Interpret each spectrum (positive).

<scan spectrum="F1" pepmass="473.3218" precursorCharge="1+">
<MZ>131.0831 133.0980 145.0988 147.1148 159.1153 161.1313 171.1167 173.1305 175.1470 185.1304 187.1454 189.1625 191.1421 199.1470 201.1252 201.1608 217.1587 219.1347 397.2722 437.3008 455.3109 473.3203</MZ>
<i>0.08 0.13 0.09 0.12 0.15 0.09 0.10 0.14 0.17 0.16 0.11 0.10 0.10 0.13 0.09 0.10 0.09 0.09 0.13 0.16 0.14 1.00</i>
<annotation>"C10H11+" "" "C11H13+" "C11H15+" "C12H15+" "C12H17+" "C13H15+" "C13H17+" "C13H19+" "C14H17+" "C14H19+" "C14H21+" "C13H19O+" "C15H19+" "C14H17O+" "C15H21+" "C15H21O+" "C14H19O2+" "C26H37O3+ loss of C3H8O2" "C29H41O3+ loss of 2 H2O" "C29H43O4+ loss of H2O" "precursor"</annotation>
</scan>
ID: Composition C29H45O5+; not identified further. Retention time: 5.1 min.

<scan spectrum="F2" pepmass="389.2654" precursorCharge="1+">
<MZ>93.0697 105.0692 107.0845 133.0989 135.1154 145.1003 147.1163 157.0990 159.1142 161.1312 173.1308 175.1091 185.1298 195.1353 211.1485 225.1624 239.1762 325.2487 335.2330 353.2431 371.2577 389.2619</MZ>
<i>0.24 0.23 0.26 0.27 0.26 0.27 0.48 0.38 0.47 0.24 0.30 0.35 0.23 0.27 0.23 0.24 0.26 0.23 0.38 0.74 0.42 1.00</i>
<annotation>"C7H9+" "C8H9+" "C8H11+" "C10H13+" "C10H15+" "C11H13+" "C11H15+" "C12H13+" "C12H15+" "C12H17+" "C13H17+" "C12H15O+" "C14H17+" "C12H19O2+" "C16H19+" "C17H21+" "C18H23+" "C23H33O+ loss of CH2O2 + H2O" "C24H31O+ loss of 3 H2O" "C24H33O2+ loss of 2 H2O" "C24H35O3+ loss of H2O" ""</annotation>
</scan>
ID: Composition C24H37O4+; not identified further. Likely class: Steroids and steroid derivatives. Retention time: 5.2 min.

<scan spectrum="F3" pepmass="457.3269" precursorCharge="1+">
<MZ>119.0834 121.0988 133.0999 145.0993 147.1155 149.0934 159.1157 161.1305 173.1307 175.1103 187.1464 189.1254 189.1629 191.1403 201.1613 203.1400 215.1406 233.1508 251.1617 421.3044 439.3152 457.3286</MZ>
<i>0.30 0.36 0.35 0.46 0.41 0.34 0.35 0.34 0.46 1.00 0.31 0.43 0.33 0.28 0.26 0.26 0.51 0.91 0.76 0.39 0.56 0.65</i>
<annotation>"C9H11+" "C9H13+" "C10H13+" "C11H13+" "C11H15+" "" "C12H15+" "C12H17+" "C13H17+" "C12H15O+" "C14H19+" "C13H17O+" "C14H21+" "C13H19O+" "C15H21+" "C14H19O+" "C15H19O+" "C15H21O2+" "C15H23O3+" "C29H41O2+ loss of 2 H2O" "C29H43O3+ loss of H2O" "precursor"</annotation>
</scan>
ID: Composition C29H45O4+; not identified further. Retention time: 5.6 min.

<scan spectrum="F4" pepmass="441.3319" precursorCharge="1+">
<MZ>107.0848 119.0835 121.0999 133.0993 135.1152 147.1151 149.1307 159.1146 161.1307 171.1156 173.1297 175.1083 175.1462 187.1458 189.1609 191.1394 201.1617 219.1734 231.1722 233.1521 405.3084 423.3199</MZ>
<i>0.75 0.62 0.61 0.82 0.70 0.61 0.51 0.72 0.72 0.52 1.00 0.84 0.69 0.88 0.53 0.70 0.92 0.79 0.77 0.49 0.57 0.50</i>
<annotation>"C8H11+" "C9H11+" "C9H13+" "C10H13+" "C10H15+" "C11H15+" "C11H17+" "C12H15+" "C12H17+" "C13H15+" "C13H17+" "" "C13H19+" "C14H19+" "C14H21+" "" "C15H21+" "" "C16H23O+" "" "" "C29H43O2+ loss of H2O"</annotation>
</scan>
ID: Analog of 9-acetyl-17-hydroxy-10,14-dimethyl-20-oxahexacyclo[11.9.0.0<2,10>.0<4,9>.0<14, 19>.0<19,21>]docosane (CC(=O)C12CCCCC1CC1C3CC4OC45CC(O)CCC5(C)C3CCC12C); mass difference +54.0470, +C4H6. (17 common, 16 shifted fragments) Likely C29H44O3, observed as [M+H]+. The formula is firmer than the structure. Retention time: 5.2 min.

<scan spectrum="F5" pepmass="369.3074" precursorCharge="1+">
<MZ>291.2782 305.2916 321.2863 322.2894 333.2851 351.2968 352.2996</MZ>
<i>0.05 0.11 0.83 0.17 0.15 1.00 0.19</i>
<annotation>"C19H35N2+ loss of C2H6O3" "C20H37N2+ loss of CH2O2 + H2O" "C20H37N2O+ loss of CH4O2" "" "C21H37N2O+ loss of 2 H2O" "C21H39N2O2+ loss of H2O" ""</annotation>
</scan>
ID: Ion C21H41N2O3+, likely [M+H]+ of C21H40N2O3; structure open. Retention time: 5.9 min.

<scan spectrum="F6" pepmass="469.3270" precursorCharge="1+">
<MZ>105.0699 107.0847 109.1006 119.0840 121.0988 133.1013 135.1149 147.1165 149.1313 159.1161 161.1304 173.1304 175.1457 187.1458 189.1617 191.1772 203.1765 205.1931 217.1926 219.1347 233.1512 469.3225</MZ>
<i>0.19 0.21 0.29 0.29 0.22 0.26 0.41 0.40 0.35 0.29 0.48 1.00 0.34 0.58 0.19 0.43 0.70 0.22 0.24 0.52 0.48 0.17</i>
<annotation>"C8H9+" "C8H11+" "C8H13+" "C9H11+" "C9H13+" "C10H13+" "C10H15+" "C11H15+" "C11H17+" "C12H15+" "C12H17+" "C13H17+" "C13H19+" "C14H19+" "C14H21+" "C14H23+" "C15H23+" "C15H25+" "C16H25+" "C14H19O2+" "C15H21O2+" ""</annotation>
</scan>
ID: Composition C30H45O4+; not identified further. Likely class: Prenol lipids. Retention time: 5.7 min.

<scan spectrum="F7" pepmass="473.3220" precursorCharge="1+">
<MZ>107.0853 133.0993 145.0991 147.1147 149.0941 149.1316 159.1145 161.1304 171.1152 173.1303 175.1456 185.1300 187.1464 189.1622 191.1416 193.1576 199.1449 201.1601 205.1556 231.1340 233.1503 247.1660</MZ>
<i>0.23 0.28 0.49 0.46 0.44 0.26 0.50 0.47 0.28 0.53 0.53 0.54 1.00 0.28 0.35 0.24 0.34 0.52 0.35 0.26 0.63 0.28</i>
<annotation>"C8H11+" "C10H13+" "C11H13+" "C11H15+" "C10H13O+" "C11H17+" "C12H15+" "C12H17+" "C13H15+" "C13H17+" "C13H19+" "C14H17+" "C14H19+" "C14H21+" "C13H19O+" "C13H21O+" "C15H19+" "" "C14H21O+" "" "C15H21O2+" ""</annotation>
</scan>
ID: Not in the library, but it fragments like a known compound (C=C(C)C1CCC2(C(=O)O)CCC3(C)C(CCC4C5(C)CCC(=O)C(C)(C)C5C(O)CC43C)C12) offset by +1.9793 = +O -CH2. (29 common, 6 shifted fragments) So [M+H]+ of C29H44O5. The link is tentative. Retention time: 5.3 min.

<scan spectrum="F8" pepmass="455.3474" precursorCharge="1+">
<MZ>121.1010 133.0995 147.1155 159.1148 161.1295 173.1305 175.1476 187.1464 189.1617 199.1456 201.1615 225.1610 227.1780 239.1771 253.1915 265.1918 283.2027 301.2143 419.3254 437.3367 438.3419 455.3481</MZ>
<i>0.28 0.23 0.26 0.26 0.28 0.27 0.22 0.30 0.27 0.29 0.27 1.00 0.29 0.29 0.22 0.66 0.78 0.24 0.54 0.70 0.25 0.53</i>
<annotation>"C9H13+" "C10H13+" "C11H15+" "C12H15+" "" "C13H17+" "C13H19+" "C14H19+" "C14H21+" "C15H19+" "C15H21+" "C17H21+" "C17H23+" "C18H23+" "C19H25+" "C20H25+" "C20H27O+" "C20H29O2+" "C30H43O+ loss of 2 H2O" "C30H45O2+ loss of H2O" "" "precursor"</annotation>
</scan>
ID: Composition C30H47O3+; not identified further. Retention time: 5.4 min.

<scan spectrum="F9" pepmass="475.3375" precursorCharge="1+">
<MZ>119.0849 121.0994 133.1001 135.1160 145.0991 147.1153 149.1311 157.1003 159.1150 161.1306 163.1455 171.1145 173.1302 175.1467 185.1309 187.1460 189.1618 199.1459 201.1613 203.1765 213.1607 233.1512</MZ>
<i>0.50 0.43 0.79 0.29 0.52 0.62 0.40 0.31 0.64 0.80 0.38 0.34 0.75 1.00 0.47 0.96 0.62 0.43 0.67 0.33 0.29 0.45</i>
<annotation>"C9H11+" "C9H13+" "C10H13+" "C10H15+" "C11H13+" "C11H15+" "C11H17+" "C12H13+" "C12H15+" "C12H17+" "C12H19+" "C13H15+" "C13H17+" "C13H19+" "C14H17+" "C14H19+" "C14H21+" "C15H19+" "C15H21+" "" "C16H21+" ""</annotation>
</scan>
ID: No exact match. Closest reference: ilexgeninA, CC1CCC2(C(=O)O)CCC3(C)C(=CCC4C5(C)CCC(O)C(C)(C(=O)O)C5CCC43C)C2C1(C)O ([M+H]+ 503.3367), shifted by -27.9949 (-CO). 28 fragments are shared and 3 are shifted. That gives C29H46O5 ([M+H]+). Treat the relationship as a lead only. Retention time: 5.4 min.

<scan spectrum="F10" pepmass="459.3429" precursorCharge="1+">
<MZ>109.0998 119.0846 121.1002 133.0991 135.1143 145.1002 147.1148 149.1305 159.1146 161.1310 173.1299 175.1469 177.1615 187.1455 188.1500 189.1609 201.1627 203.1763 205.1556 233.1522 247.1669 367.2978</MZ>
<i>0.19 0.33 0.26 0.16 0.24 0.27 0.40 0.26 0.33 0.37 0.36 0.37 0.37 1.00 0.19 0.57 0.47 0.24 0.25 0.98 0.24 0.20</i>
<annotation>"C8H13+" "C9H11+" "C9H13+" "C10H13+" "" "C11H13+" "C11H15+" "C11H17+" "C12H15+" "C12H17+" "C13H17+" "C13H19+" "C13H21+" "C14H19+" "" "C14H21+" "C15H21+" "C15H23+" "C14H21O+" "C15H21O2+" "C16H23O2+" "C26H39O+ loss of C3H8O3"</annotation>
</scan>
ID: Ion C29H47O4+, likely [M+H]+ of C29H46O4; structure open. Likely class: Prenol lipids. Retention time: 6.1 min.

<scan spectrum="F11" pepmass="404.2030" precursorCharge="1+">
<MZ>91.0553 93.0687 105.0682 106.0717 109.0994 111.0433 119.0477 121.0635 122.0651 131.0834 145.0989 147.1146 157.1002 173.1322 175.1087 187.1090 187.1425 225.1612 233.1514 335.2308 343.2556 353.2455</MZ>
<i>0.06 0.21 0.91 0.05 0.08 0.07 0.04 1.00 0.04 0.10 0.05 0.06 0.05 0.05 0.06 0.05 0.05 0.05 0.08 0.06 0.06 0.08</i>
<annotation>"C7H7+" "C7H9+" "C8H9+" "" "C8H13+" "C6H7O2+" "C8H7O+" "C8H9O+" "" "C10H11+" "C11H13+" "C11H15+" "C12H13+" "C13H17+" "" "C13H15O+" "" "C17H21+" "C15H21O2+" "" "" ""</annotation>
</scan>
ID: Ion C22H30NO6+, likely [M+NH4]+ of C22H26O6; structure open. Retention time: 5.3 min.
Candidates for C22H26O6 [M+NH4]+, with the chance of each: Cc1ccc(C2OC3COC(c4ccc(C)cc4)OC3C(C(O)CO)O2)cc1, p=46% | Cc1ccc(C2OCC(C(O)C(O)C3COC(c4ccc(C)cc4)O3)O2)cc1, p=8% | Cc1ccccc1C1OC2COC(c3ccccc3C)OC2C(C(O)CO)O1, p=5% | Cc1ccc(C2OCC(C3OC(c4ccc(C)cc4)OC3C(O)CO)O2)cc1, p=5% | something else, p=36%

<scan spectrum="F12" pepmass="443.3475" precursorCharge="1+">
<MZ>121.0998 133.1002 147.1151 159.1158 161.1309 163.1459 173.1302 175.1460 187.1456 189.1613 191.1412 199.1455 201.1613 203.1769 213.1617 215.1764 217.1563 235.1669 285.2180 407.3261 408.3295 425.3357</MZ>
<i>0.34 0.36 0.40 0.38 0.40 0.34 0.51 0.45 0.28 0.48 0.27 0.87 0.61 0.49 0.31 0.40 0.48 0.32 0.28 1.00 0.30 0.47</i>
<annotation>"C9H13+" "C10H13+" "C11H15+" "C12H15+" "C12H17+" "C12H19+" "C13H17+" "C13H19+" "C14H19+" "C14H21+" "" "C15H19+" "C15H21+" "C15H23+" "C16H21+" "C16H23+" "C15H21O+" "" "" "C29H43O+ loss of 2 H2O" "" "C29H45O2+ loss of H2O"</annotation>
</scan>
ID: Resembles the [M+H]+ spectrum of a known compound (C=C(C)C1CCC2(C(=O)O)CCC3(C)C(CCC4C5(C)CCC(=O)C(C)(C)C5C(O)CC43C)C12, m/z 471.3469); the precursor differs by -CO. 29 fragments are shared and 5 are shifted. Formula C29H46O3, [M+H]+. The formula is firmer than the structure. Retention time: 5.7 min.

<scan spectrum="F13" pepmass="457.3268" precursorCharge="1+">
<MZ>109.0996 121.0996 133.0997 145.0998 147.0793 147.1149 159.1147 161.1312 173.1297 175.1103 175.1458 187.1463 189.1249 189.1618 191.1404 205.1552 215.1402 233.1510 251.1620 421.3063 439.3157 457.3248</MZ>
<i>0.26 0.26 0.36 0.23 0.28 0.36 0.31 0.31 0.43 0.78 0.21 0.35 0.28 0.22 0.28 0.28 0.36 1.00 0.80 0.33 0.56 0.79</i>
<annotation>"C8H13+" "C9H13+" "C10H13+" "C11H13+" "C10H11O+" "C11H15+" "C12H15+" "C12H17+" "C13H17+" "C12H15O+" "C13H19+" "C14H19+" "C13H17O+" "C14H21+" "C13H19O+" "" "C15H19O+" "C15H21O2+" "C15H23O3+" "C29H41O2+ loss of 2 H2O" "C29H43O3+ loss of H2O" "precursor"</annotation>
</scan>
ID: Composition C29H45O4+; not identified further. Retention time: 5.5 min.

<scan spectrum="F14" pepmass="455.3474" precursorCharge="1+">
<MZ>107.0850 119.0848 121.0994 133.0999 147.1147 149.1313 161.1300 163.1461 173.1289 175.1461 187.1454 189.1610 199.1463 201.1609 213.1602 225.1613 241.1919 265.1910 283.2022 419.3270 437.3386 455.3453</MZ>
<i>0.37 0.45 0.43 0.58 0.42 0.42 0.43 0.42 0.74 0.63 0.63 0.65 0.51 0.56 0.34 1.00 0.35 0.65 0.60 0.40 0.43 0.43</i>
<annotation>"C8H11+" "C9H11+" "C9H13+" "C10H13+" "C11H15+" "C11H17+" "C12H17+" "C12H19+" "" "C13H19+" "C14H19+" "C14H21+" "C15H19+" "C15H21+" "" "C17H21+" "C18H25+" "C20H25+" "C20H27O+" "C30H43O+ loss of 2 H2O" "C30H45O2+ loss of H2O" "precursor"</annotation>
</scan>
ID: Composition C30H47O3+; not identified further. Retention time: 5.4 min.

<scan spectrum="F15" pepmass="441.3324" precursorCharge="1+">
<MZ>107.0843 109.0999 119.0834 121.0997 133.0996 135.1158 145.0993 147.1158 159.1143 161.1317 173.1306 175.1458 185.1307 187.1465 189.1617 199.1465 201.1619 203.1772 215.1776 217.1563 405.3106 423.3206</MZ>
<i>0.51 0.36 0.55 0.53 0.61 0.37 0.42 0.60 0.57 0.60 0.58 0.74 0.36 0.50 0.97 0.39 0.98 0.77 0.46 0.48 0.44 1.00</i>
<annotation>"C8H11+" "C8H13+" "C9H11+" "C9H13+" "C10H13+" "C10H15+" "C11H13+" "C11H15+" "C12H15+" "C12H17+" "C13H17+" "C13H19+" "C14H17+" "C14H19+" "C14H21+" "C15H19+" "C15H21+" "C15H23+" "C16H23+" "" "C29H41O+ loss of 2 H2O" "C29H43O2+ loss of H2O"</annotation>
</scan>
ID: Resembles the [M+H]+ spectrum of 9-acetyl-17-hydroxy-10,14-dimethyl-20-oxahexacyclo[11.9.0.0<2,10>.0<4,9>.0<14, 19>.0<19,21>]docosane (CC(=O)C12CCCCC1CC1C3CC4OC45CC(O)CCC5(C)C3CCC12C, m/z 387.2894); the precursor differs by +C4H6. (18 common, 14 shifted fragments) That gives C29H44O3 ([M+H]+). The scaffold is a hypothesis. Retention time: 6.0 min.

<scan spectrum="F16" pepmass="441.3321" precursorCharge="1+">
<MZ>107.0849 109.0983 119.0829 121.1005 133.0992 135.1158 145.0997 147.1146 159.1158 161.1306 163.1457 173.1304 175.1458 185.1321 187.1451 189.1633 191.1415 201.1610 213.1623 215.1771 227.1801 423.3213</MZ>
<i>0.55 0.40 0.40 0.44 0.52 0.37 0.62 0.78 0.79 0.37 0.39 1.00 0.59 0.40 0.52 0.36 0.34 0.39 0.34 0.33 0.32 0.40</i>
<annotation>"C8H11+" "" "" "C9H13+" "C10H13+" "C10H15+" "C11H13+" "C11H15+" "C12H15+" "C12H17+" "C12H19+" "C13H17+" "C13H19+" "C14H17+" "C14H19+" "C14H21+" "C13H19O+" "C15H21+" "C16H21+" "C16H23+" "C17H23+" "C29H43O2+ loss of H2O"</annotation>
</scan>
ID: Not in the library, but it fragments like 9-acetyl-17-hydroxy-10,14-dimethyl-20-oxahexacyclo[11.9.0.0<2,10>.0<4,9>.0<14, 19>.0<19,21>]docosane (CC(=O)C12CCCCC1CC1C3CC4OC45CC(O)CCC5(C)C3CCC12C) offset by +54.0470 = +C4H6. 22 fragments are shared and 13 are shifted. Likely C29H44O3, observed as [M+H]+. The link is tentative. Retention time: 5.5 min.

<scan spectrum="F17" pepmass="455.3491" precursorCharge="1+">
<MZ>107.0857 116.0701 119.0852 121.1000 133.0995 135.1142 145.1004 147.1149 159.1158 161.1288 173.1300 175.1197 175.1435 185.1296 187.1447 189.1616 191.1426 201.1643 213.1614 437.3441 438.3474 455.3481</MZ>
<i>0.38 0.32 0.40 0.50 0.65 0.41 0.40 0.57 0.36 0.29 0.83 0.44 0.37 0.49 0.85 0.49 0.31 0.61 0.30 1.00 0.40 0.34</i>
<annotation>"C8H11+" "" "C9H11+" "C9H13+" "C10H13+" "" "C11H13+" "C11H15+" "C12H15+" "" "C13H17+" "" "" "C14H17+" "" "C14H21+" "C13H19O+" "C15H21+" "C16H21+" "C30H45O2+ loss of H2O" "" "precursor"</annotation>
</scan>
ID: Composition C30H47O3+; not identified further. Retention time: 5.3 min.

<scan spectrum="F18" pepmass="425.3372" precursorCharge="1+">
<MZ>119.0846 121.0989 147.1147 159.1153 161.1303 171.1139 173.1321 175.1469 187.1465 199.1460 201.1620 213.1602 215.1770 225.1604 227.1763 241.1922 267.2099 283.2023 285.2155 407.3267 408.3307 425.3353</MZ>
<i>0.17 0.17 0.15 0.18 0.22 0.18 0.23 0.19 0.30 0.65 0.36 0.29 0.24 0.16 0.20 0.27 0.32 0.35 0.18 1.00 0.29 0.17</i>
<annotation>"C9H11+" "C9H13+" "C11H15+" "C12H15+" "C12H17+" "" "C13H17+" "C13H19+" "C14H19+" "C15H19+" "C15H21+" "" "C16H23+" "C17H21+" "C17H23+" "C18H25+" "C20H27+" "C20H27O+" "" "C29H43O+ loss of H2O" "" "precursor"</annotation>
</scan>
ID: Tentative composition C29H45O2+. Likely class: Steroids and steroid derivatives. Retention time: 5.7 min.

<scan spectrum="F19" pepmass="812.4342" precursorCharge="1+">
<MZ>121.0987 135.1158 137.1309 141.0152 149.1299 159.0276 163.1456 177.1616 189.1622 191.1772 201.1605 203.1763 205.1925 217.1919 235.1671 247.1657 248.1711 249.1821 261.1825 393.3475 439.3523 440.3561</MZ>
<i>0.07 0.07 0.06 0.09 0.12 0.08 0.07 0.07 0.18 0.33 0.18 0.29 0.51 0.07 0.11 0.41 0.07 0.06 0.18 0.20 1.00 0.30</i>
<annotation>"C9H13+" "C10H15+" "C10H17+" "" "C11H17+" "C6H7O5+" "C12H19+" "C13H21+" "C14H21+" "C14H23+" "C15H21+" "C15H23+" "C15H25+" "C16H25+" "C15H23O2+" "C16H23O2+" "" "C16H25O2+" "C17H25O2+" "C29H45+" "C30H47O2+" ""</annotation>
</scan>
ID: Ion C41H66NO15+, likely [M+NH4]+ of C41H62O15; structure open. Likely class: Prenol lipids. Retention time: 6.1 min.
Candidates for C41H62O15 [M+NH4]+, with the chance of each: Betavulgaroside IV, CC1(C)CCC2(C(=O)O)CCC3(C)C(=CCC4C5(C)CCC(OC6OC(C(=O)O)C(O)C(OC(OCC(=O)O)C(O)C(=O)O)C6O)C(C)(C)C5CCC43C)C2C1, p=48% | CC1C(OC2OC(C(=O)O)C(O)C(O)C2OC2OC(C(=O)O)C(O)C(O)C2O)CCC2(C)C1CCC1(C)C2CC=C2C3CC(C)(C(=O)O)CCC3(C)CCC21C, p=9% | something else, p=43%

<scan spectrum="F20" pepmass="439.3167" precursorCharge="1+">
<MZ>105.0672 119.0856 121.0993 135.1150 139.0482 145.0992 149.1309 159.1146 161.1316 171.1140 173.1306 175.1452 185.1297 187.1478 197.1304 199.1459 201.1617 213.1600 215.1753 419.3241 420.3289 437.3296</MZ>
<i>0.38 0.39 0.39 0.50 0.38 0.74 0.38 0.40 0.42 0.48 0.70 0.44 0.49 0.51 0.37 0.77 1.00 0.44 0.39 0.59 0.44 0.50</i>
<annotation>"" "C9H11+" "C9H13+" "C10H15+" "" "C11H13+" "C11H17+" "C12H15+" "C12H17+" "C13H15+" "C13H17+" "" "C14H17+" "C14H19+" "C15H17+" "C15H19+" "C15H21+" "" "" "" "" ""</annotation>
</scan>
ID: Tentative composition C29H43O3+. Retention time: 5.3 min.

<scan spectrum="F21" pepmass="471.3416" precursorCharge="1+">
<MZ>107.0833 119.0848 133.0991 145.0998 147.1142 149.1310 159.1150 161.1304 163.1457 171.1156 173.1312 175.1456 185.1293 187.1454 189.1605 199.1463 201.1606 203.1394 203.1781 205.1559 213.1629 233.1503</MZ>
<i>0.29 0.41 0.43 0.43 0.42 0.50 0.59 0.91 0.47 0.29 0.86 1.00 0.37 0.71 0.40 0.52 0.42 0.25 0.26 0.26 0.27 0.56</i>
<annotation>"C8H11+" "C9H11+" "C10H13+" "C11H13+" "C11H15+" "C11H17+" "C12H15+" "C12H17+" "C12H19+" "C13H15+" "C13H17+" "C13H19+" "" "C14H19+" "" "C15H19+" "C15H21+" "" "C15H23+" "C14H21O+" "C16H21+" "C15H21O2+"</annotation>
</scan>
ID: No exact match. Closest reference: Bridgesigenin A, CC1(CO)CC2C3=CCC4C5(C)CCC(O)C(C)(C)C5CCC4(C)C3(C)C3CC2(CC1O)C(=O)O3 ([M+H]+ 487.3418), shifted by -15.9949 (-O). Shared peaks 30, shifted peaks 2. So [M+H]+ of C30H46O4. The link is tentative. Retention time: 5.7 min.

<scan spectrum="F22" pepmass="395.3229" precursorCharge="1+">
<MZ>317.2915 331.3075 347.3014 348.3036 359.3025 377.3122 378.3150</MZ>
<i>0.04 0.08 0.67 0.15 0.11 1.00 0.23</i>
<annotation>"C21H37N2+ loss of C2H6O3" "C22H39N2+ loss of CH2O2 + H2O" "C22H39N2O+ loss of CH4O2" "" "C23H39N2O+ loss of 2 H2O" "C23H41N2O2+ loss of H2O" ""</annotation>
</scan>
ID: Ion C23H43N2O3+, likely [M+H]+ of C23H42N2O3; structure open. Retention time: 6.0 min.

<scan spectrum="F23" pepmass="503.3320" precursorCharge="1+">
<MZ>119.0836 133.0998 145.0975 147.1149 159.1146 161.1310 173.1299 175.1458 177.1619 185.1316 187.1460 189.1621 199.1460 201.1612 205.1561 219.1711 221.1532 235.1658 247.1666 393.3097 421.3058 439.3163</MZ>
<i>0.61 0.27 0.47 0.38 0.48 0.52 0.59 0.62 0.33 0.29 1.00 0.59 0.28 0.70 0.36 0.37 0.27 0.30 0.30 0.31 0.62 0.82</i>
<annotation>"C9H11+" "C10H13+" "" "C11H15+" "C12H15+" "C12H17+" "C13H17+" "C13H19+" "C13H21+" "C14H17+" "C14H19+" "C14H21+" "C15H19+" "C15H21+" "C14H21O+" "C15H23O+" "C14H21O2+" "C15H23O2+" "C16H23O2+" "C28H41O+" "C29H41O2+ loss of CH6O4" "C29H43O3+ loss of CH2O2 + H2O"</annotation>
</scan>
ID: Ion C30H47O6+, likely [M+H]+ of C30H46O6; structure open. Retention time: 5.3 min.

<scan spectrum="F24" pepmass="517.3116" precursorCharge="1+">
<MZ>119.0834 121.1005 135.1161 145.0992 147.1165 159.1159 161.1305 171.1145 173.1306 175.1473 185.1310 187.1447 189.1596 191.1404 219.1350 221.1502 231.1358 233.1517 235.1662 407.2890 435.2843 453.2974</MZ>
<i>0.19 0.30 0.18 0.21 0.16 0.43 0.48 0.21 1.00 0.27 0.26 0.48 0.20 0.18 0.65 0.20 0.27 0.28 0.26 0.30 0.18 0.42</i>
<annotation>"C9H11+" "C9H13+" "C10H15+" "C11H13+" "C11H15+" "C12H15+" "C12H17+" "C13H15+" "C13H17+" "C13H19+" "C14H17+" "" "" "C13H19O+" "C14H19O2+" "C14H21O2+" "C15H19O2+" "C15H21O2+" "C15H23O2+" "C28H39O2+" "C29H39O3+ loss of CH6O4" "C29H41O4+ loss of CH2O2 + H2O"</annotation>
</scan>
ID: Ion C30H45O7+, likely [M+H]+ of C30H44O7; structure open. Retention time: 5.1 min.

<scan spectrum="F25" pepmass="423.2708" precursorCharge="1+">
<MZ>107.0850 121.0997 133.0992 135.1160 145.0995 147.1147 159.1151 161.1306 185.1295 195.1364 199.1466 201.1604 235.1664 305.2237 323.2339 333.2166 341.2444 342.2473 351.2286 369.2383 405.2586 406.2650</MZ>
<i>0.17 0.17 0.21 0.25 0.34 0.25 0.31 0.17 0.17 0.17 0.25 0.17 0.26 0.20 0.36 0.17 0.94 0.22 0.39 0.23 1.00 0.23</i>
<annotation>"C8H11+" "C9H13+" "C10H13+" "C10H15+" "C11H13+" "C11H15+" "C12H15+" "C12H17+" "C14H17+" "C12H19O2+" "C15H19+" "" "C15H23O2+" "C23H29+" "C23H31O+" "C24H29O+ loss of H10O5" "C23H33O2+ loss of CH6O4" "" "C24H31O2+ loss of H8O4" "C24H33O3+ loss of 3 H2O" "C24H37O5+ loss of H2O" ""</annotation>
</scan>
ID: Ion C24H39O6+, likely [M+H]+ of C24H38O6; structure open. Retention time: 5.1 min.

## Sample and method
Species: Mus musculus
Instrument: impact
Study design: Mouse caecum tissue extracts were profiled by untargeted LC-MS/MS to study metabolites linked to intestinal FXR agonism and colon cancer. Runs include healthy caecum samples, colorectal cancer samples, solvent blanks, wash runs and standard mixes.
Health: healthy
Material: caecum tissue
Method: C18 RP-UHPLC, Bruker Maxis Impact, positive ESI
Extract: methanol-water (1:1)
Project: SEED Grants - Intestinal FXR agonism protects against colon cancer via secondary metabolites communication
Keywords: SEED Grants, Mouse, GNPS, Metabolomics
MassIVE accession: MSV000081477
